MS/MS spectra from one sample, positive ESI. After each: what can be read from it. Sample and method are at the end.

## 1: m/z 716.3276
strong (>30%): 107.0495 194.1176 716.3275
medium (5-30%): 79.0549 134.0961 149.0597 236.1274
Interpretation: Ion C38H45F2N7O3P+; neutral C38H44F2N7O3P, RDBE 20; structure open. CE 27.5.
Annotated peaks: 134.0961 C9H12N+ | 716.3275 C38H45F2N7O3P+ (precursor)

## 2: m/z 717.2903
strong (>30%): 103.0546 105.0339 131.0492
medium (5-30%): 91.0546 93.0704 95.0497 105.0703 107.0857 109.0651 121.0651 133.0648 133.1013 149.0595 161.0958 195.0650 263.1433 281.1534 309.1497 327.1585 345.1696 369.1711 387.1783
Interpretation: Ion C40H45O12+, likely [M+H]+ of C40H44O12; structure open. Estimated probability 0.92. CE 27.5.
Annotated peaks: 91.0546 C7H7+ | 93.0704 C7H9+ | 95.0497 C6H7O+ | 103.0546 C8H7+ | 105.0339 C7H5O+ | 105.0703 C8H9+ | 107.0857 C8H11+ | 109.0651 C7H9O+ | 121.0651 C8H9O+ | 131.0492 C9H7O+ | 133.0648 C9H9O+ | 133.1013 C10H13+ | 149.0595 C9H9O2+ | 161.0958 C11H13O+ | 195.0650 C10H11O4+ | 263.1433 C19H19O+ | 281.1534 C19H21O2+ | 309.1497 C20H21O3+ | 327.1585 C20H23O4+ | 345.1696 C20H25O5+ | 369.1711 C22H25O5+
Candidates for C40H44O12 [M+H]+, with the chance of each: 13-O-Cinnamoylbaccatin III, CC(=O)OC1C(=O)C2(C)C(O)CC3OCC3(OC(C)=O)C2C(OC(=O)c2ccccc2)C2(O)CC(OC(=O)C=Cc3ccccc3)C(C)=C1C2(C)C (0.42) | CC(=O)OC1C(=O)C2(C)C(OC(=O)C=Cc3ccccc3)CC3OCC3(OC(C)=O)C2C(OC(=O)c2ccccc2)C2(O)CC(O)C(C)=C1C2(C)C (0.11) | CC(=O)OC1CC2(O)C(OC(=O)c3ccccc3)C3C4(OC(C)=O)COC4CC(O)C3(C)C(=O)C(OC(=O)C=Cc3ccccc3)C(=C1C)C2(C)C (0.10) | none of these (0.37)

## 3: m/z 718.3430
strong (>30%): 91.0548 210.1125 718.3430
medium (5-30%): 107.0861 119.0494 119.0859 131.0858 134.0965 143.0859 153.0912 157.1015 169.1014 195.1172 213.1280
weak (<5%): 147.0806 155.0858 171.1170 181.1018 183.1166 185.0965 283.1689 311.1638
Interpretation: Composition C37H52NO13+; not identified further. Estimated probability 0.99. CE 27.5.
Annotated peaks: 91.0548 C7H7+ | 107.0861 C8H11+ | 119.0494 C8H7O+ | 119.0859 C9H11+ | 131.0858 C10H11+ | 134.0965 C9H12N+ | 143.0859 C11H11+ | 147.0806 C10H11O+ | 153.0912 C9H13O2+ | 155.0858 C12H11+ | 157.1015 C12H13+ | 169.1014 C13H13+ | 171.1170 C13H15+ | 181.1018 C14H13+ | 183.1166 C14H15+ | 185.0965 C13H13O+ | 195.1172 C15H15+ | 210.1125 C11H16NO3+ | 213.1280 C15H17O+ | 283.1689 C19H23O2+ | 311.1638 C20H23O3+ | 718.3430 C37H52NO13+ (precursor)

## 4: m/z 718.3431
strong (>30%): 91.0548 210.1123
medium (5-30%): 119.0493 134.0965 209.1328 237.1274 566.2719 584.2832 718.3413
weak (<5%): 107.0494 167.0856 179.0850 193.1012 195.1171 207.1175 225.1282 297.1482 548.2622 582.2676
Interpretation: Ion C37H52NO13+, likely [M+H]+ of C37H51NO13; structure open. Estimated probability 0.95. CE 27.5.
Annotated peaks: 91.0548 C7H7+ | 119.0493 C8H7O+ | 134.0965 C9H12N+ | 179.0850 C14H11+ | 193.1012 C15H13+ | 207.1175 C16H15+ | 209.1328 C16H17+ | 210.1123 C11H16NO3+ | 237.1274 C17H17O+ | 297.1482 C19H21O3+ | 718.3413 C37H52NO13+ (precursor)

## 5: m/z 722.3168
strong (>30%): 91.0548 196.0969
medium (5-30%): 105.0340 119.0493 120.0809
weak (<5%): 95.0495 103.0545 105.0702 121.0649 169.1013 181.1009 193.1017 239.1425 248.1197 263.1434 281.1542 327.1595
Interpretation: Composition C39H48NO12+; not identified further. Likely class: Prenol lipids. Estimated probability 0.98. CE 27.5.
Annotated peaks: 91.0548 C7H7+ | 105.0340 C7H5O+ | 119.0493 C8H7O+ | 120.0809 C8H10N+ | 196.0969 C10H14NO3+

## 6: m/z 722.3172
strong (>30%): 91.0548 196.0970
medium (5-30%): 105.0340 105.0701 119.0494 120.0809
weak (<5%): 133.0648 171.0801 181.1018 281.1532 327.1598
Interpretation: Composition C39H48NO12+; not identified further. Likely class: Prenol lipids. Estimated probability 0.98. CE 27.5.
Annotated peaks: 91.0548 C7H7+ | 105.0340 C7H5O+ | 105.0701 C8H9+ | 119.0494 C8H7O+ | 120.0809 C8H10N+ | 196.0970 C10H14NO3+

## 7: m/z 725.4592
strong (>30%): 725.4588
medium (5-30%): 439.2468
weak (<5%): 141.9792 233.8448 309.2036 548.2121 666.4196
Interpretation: No annotation. CE 27.5.

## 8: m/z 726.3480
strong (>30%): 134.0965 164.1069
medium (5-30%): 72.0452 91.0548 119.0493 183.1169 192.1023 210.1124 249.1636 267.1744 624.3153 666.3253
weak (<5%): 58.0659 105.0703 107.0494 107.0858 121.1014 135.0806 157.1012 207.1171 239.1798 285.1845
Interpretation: Ion C39H52NO12+, likely [M+H]+ of C39H51NO12; structure open. Estimated probability 0.98. CE 27.5.
Annotated peaks: 72.0452 C3H6NO+ | 91.0548 C7H7+ | 105.0703 C8H9+ | 119.0493 C8H7O+ | 134.0965 C9H12N+ | 135.0806 C9H11O+ | 164.1069 C10H14NO+ | 183.1169 C14H15+ | 192.1023 C11H14NO2+ | 210.1124 C11H16NO3+ | 249.1636 C19H21+ | 267.1744 C19H23O+ | 624.3153 C32H48O12+•

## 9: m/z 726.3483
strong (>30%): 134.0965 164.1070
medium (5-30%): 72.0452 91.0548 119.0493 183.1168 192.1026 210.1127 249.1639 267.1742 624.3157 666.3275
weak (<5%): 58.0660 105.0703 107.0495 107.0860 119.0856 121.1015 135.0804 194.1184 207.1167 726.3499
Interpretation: Ion C39H52NO12+, likely [M+H]+ of C39H51NO12; structure open. Estimated probability 0.98. CE 27.5.
Annotated peaks: 72.0452 C3H6NO+ | 91.0548 C7H7+ | 107.0495 C7H7O+ | 119.0493 C8H7O+ | 134.0965 C9H12N+ | 164.1070 C10H14NO+ | 183.1168 C14H15+ | 192.1026 C11H14NO2+ | 210.1127 C11H16NO3+ | 249.1639 C19H21+ | 267.1742 C19H23O+ | 624.3157 C35H46NO9+ | 666.3275 C37H48NO10+ (loss of C2H4O2) | 726.3499 C39H52NO12+ (precursor)

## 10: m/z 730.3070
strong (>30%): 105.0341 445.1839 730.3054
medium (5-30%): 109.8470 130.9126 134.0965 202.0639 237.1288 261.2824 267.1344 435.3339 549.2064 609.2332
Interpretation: No annotation. CE 27.5.

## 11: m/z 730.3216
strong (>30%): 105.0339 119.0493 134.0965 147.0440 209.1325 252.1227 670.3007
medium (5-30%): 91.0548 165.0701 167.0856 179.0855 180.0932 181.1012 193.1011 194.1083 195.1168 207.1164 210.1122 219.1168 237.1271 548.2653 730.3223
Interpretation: Ion C41H48NO11+, likely [M+H]+ of C41H47NO11; structure open. Estimated probability 0.93. CE 27.5.
Annotated peaks: 91.0548 C7H7+ | 105.0339 C7H5O+ | 119.0493 C8H7O+ | 134.0965 C9H12N+ | 147.0440 C9H7O2+ | 165.0701 C13H9+ | 167.0856 C13H11+ | 179.0855 C14H11+ | 180.0932 C14H12+• | 181.1012 C14H13+ | 193.1011 C15H13+ | 194.1083 C15H14+• | 195.1168 C15H15+ | 207.1164 C16H15+ | 209.1325 C16H17+ | 210.1122 C11H16NO3+ | 219.1168 C17H15+ | 237.1271 C17H17O+ | 252.1227 C13H18NO4+ | 548.2653 C32H38NO7+ | 670.3007 C39H44NO9+ (loss of C2H4O2) | 730.3223 C41H48NO11+ (precursor)

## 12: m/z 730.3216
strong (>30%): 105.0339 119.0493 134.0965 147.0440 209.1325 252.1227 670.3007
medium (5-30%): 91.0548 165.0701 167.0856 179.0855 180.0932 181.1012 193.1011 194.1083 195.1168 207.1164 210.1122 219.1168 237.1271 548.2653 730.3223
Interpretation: Ion C41H48NO11+, likely [M+H]+ of C41H47NO11; structure open. Estimated probability 0.93. CE 27.5.
Annotated peaks: 91.0548 C7H7+ | 105.0339 C7H5O+ | 119.0493 C8H7O+ | 134.0965 C9H12N+ | 147.0440 C9H7O2+ | 165.0701 C13H9+ | 167.0856 C13H11+ | 179.0855 C14H11+ | 180.0932 C14H12+• | 181.1012 C14H13+ | 193.1011 C15H13+ | 194.1083 C15H14+• | 195.1168 C15H15+ | 207.1164 C16H15+ | 209.1325 C16H17+ | 210.1122 C11H16NO3+ | 219.1168 C17H15+ | 237.1271 C17H17O+ | 252.1227 C13H18NO4+ | 548.2653 C32H38NO7+ | 670.3007 C39H44NO9+ (loss of C2H4O2) | 730.3223 C41H48NO11+ (precursor)

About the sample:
Study organism: Taxus wallichiana var. chinensis
Acquired on: Q Exactive
Title: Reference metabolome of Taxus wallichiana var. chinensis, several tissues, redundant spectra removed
